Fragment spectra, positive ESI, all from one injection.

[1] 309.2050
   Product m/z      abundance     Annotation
       57.0704             65        C4H9+
       67.0546            120        C5H7+
       69.0702            111        C5H9+
       71.0858             69       C5H11+
       81.0700            212        C6H9+
       83.0856             85       C6H11+
       93.0699            103        C7H9+
       95.0855            199       C7H11+
      107.0855             95       C8H11+
      109.1012            118       C8H13+
      121.1013            110       C9H13+
      123.0442            999      C7H7O2+
      124.0475             91
      135.1170            119      C10H15+
      137.0600            237      C8H9O2+
      147.1169             67      C11H15+
      163.0754            123    C10H11O2+
      249.1848             71    C16H25O2+
      277.1795            587    C17H25O3+
      277.2187             74
      278.1830            130
      293.2112            182
Ion formula C18H29O4+; adduct and structure open. It comes off at 5.1 min.

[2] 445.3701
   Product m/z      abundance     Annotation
       81.0700            256        C6H9+
       95.0855            409       C7H11+
      107.0856            210       C8H11+
      109.1013            290       C8H13+
      119.0857            295       C9H11+
      121.1013            230       C9H13+
      133.1015            189      C10H13+
      135.0807            195      C9H11O+
      135.1169            173      C10H15+
      137.0460            573
      145.1014            167      C11H13+
      149.0962            999     C10H13O+
      159.1167            205      C12H15+
      161.1324            239      C12H17+
      175.1484            194      C13H19+
      177.1640            168      C13H21+
      189.1640            170      C14H21+
      201.1639            219      C15H21+
      219.1743            292     C15H23O+
      285.2416            212    C17H33O3+
      409.3495            188     C29H45O+
      427.3593            219    C29H47O2+
Ion formula C29H49O3+; adduct and structure open. Another ion of the same compound would help confirm this. It comes off at 5.1 min.

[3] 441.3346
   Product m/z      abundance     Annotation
       81.0700            508        C6H9+
       95.0855            999       C7H11+
      107.0855            538       C8H11+
      109.1013            770       C8H13+
      119.0857            508       C9H11+
      121.1013            736       C9H13+
      123.1169            395       C9H15+
      133.1013            416      C10H13+
      135.1170            484      C10H15+
      145.1013            382      C11H13+
      147.1169            475      C11H15+
      149.0961            800     C10H13O+
      149.1325            550      C11H17+
      159.1168            423      C12H15+
      161.1324            457      C12H17+
      163.1481            374      C12H19+
      173.1326            447      C13H17+
      175.1482            502      C13H19+
      177.1639            581      C13H21+
      187.1483            516      C14H19+
      189.1640            450      C14H21+
      201.1642            416      C15H21+
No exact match. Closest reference: Obeticholic acid, CCC1C(O)C2C3CCC(C(C)CCC(=O)O)C3(C)CCC2C2(C)CCC(O)CC12 ([M+H-2H2O]+ 385.3101), shifted by +56.0262 (+C3H4O). (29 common, 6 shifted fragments) Ion formula C29H45O3+. The formula is firmer than the structure. It comes off at 5.1 min.

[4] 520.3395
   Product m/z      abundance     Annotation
       86.0964            122      C5H12N+
      104.1069            241     C5H14NO+
      124.9999             54     C2H6O4P+
      184.0734            999   C5H15NO4P+
      185.0769             57
Fragments are those of a lysophosphatidylcholine. Mass fits LPC 18:2, C26H50NO7P, as [M+H]+. The chain is known only by its carbons and double bonds. It comes off at 5.1 min.

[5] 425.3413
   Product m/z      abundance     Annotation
       81.0700            579        C6H9+
       95.0855            999       C7H11+
      107.0855            500       C8H11+
      109.1013            674       C8H13+
      119.0857            482       C9H11+
      121.1013            666       C9H13+
      123.0441            393      C7H7O2+
      133.1013            541      C10H13+
      135.1170            415      C10H15+
      137.0600            570      C8H9O2+
      147.1170            408      C11H15+
      149.0962            368     C10H13O+
      149.1326            488      C11H17+
      155.0105            640
      159.1168            590      C12H15+
      161.1325            500      C12H17+
      173.1326            444      C13H17+
      175.1482            570      C13H19+
      177.1640            584      C13H21+
      189.1640            699      C14H21+
      367.2994            324     C26H39O+
      425.3398            341    precursor
Ion formula C29H45O2+; adduct and structure open. It comes off at 5.0 min.

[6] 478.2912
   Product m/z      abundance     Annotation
       62.0604            290      C2H8NO+
       67.0545            129        C5H7+
       69.0702            125        C5H9+
       81.0700            227        C6H9+
       83.0855             72       C6H11+
       86.0964             75      C5H12N+
       93.0698             86        C7H9+
       95.0855            205       C7H11+
      104.1070            266     C5H14NO+
      107.0856             85       C8H11+
      109.1012            141       C8H13+
      121.1013             92       C9H13+
      123.1170             98       C9H15+
      126.0221            115
      149.0961            287     C10H13O+
      176.9924             66
      195.0032            135
      285.2416             80    C17H33O3+
      306.2782            999    C20H36NO+
      307.2818            258
      337.2736            682    C21H37O3+
      338.2763            190
Ion formula C23H45NO7P+; adduct and structure open. It comes off at 5.1 min.

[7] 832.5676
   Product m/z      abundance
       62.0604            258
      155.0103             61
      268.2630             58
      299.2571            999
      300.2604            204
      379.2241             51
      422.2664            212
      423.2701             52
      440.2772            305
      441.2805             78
No confident match or formula. It comes off at 5.0 min.

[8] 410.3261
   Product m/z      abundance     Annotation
       81.0700             96        C6H9+
       95.0854             92       C7H11+
      107.0855             76       C8H11+
      109.1012             72       C8H13+
      121.1012             79       C9H13+
      135.1169            111      C10H15+
      147.1169             78      C11H15+
      149.1325             92      C11H17+
      161.1324             88      C12H17+
      163.1480             58      C12H19+
      175.1481             83      C13H19+
      189.1639             58      C14H21+
      195.1382             69    C12H19O2+
      215.1793            116      C16H23+
      221.1534             73    C14H21O2+
      229.1945             52
      243.2104             59
      247.1688             60
      321.2568             58      C24H33+
      339.2678            131     C24H35O+
      357.2785            999    C24H37O2+
      358.2819            313
Putatively Deoxycholic acid (C24H40O4, [M+NH4]+): C12(C)CCC(O)CC1CCC1C2CC(O)C2(C)C(C(C)CCC(=O)O)CCC12 Could also be ChenoDeoxyCholic acid (CC(CCC(=O)O)C1CCC2C3C(O)CC4CC(O)CCC4(C)C3CCC12C). It comes off at 5.0 min.

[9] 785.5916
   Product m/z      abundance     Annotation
       81.0699             56        C6H9+
       95.0854             54       C7H11+
      109.1012             46       C8H13+
      121.1011             47       C9H13+
      135.1169             84      C10H15+
      147.1168             52      C11H15+
      149.1324             63      C11H17+
      161.1323             60      C12H17+
      163.1479             43      C12H19+
      175.1481             61      C13H19+
      189.1639             49      C14H21+
      195.1381             68    C12H19O2+
      215.1793             96      C16H23+
      221.1534             61    C14H21O2+
      229.1946             46      C17H25+
      243.2102             56      C18H27+
      247.1687             51    C16H23O2+
      321.2569             58      C24H33+
      339.2679            143     C24H35O+
      357.2784            999    C24H37O2+
      358.2817            291
Ion formula C48H81O8+; adduct and structure open. It comes off at 5.0 min.
Candidates for C24H40O4 [2M+H]+, with the chance of each: Deoxycholic acid, CC(CCC(=O)O)C1CCC2C3CCC4CC(O)CCC4(C)C3CC(O)C12C (30%); other (70%)

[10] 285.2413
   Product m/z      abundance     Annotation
       55.0547             85        C4H7+
       57.0340            263       C3H5O+
       57.0703            519        C4H9+
       67.0545            127        C5H7+
       69.0702            252        C5H9+
       71.0858            423       C5H11+
       75.0450            123      C3H7O2+
       81.0700            278        C6H9+
       83.0856            167       C6H11+
       85.1012            235       C6H13+
       95.0855            391       C7H11+
       97.1023            160       C7H13+
      107.0867             64       C8H11+
      109.1012            213       C8H13+
      111.1171             78       C8H15+
      121.1026             62
      123.1173             97       C9H15+
      133.1030             48
      135.1188             56
      229.2164             73    C14H29O2+
      268.2997            156
      285.2417            999    precursor
Ion formula C17H33O3+; adduct and structure open. It comes off at 5.1 min.

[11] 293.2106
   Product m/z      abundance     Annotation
       67.0545            492        C5H7+
       69.0701            159        C5H9+
       71.0858            115       C5H11+
       79.0544            112        C6H7+
       81.0700            696        C6H9+
       83.0856            149       C6H11+
       93.0699            234        C7H9+
       95.0855            676       C7H11+
      107.0856            185       C8H11+
      109.1012            360       C8H13+
      119.0858            103       C9H11+
      121.1012            234       C9H13+
      123.1170            180       C9H15+
      133.1015            123      C10H13+
      135.1169            183      C10H15+
      147.1171            112      C11H15+
      151.1117            136     C10H15O+
      159.1165            102      C12H15+
      163.1117            106     C11H15O+
      275.1996            122    C18H27O2+
      277.2152            262
      293.2104            999    precursor
Ion formula C18H29O3+; adduct and structure open. Likely class: Fatty Acyls. It comes off at 5.1 min.

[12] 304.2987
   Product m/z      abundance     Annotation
       58.0656            165       C3H8N+
       91.0542            507        C7H7+
       92.0574             43
      212.2374            252     C14H30N+
      213.2406             46
      304.2990            999    precursor
Benzododecinium, CCCCCCCCCCCC[N+](C)(C)Cc1ccccc1 or a close isomer (C21H38N, [M]+). It comes off at 5.1 min.
Candidates for C21H38N [M]+, with the chance of each: Benzododecinium, CCCCCCCCCCCC[N+](C)(C)Cc1ccccc1 (95%); other (5%)

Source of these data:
Organism: Mus musculus
Instrument: Q-Exactive
Preparation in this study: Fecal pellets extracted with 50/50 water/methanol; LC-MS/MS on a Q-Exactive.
Treatment: intermittent hypoxia (IHH)
Time: collection 1
Medium: high-fat diet
Genotype: LDLR knockout
Material: feces
Extract: 50/50 water/methanol
Latitude and longitude as deposited: 32.84 N, 117.26 W
Cage: 9
Dose: 4 weeks
Setting: In chamber
Project: Mouse Fecal Metabolites
Repository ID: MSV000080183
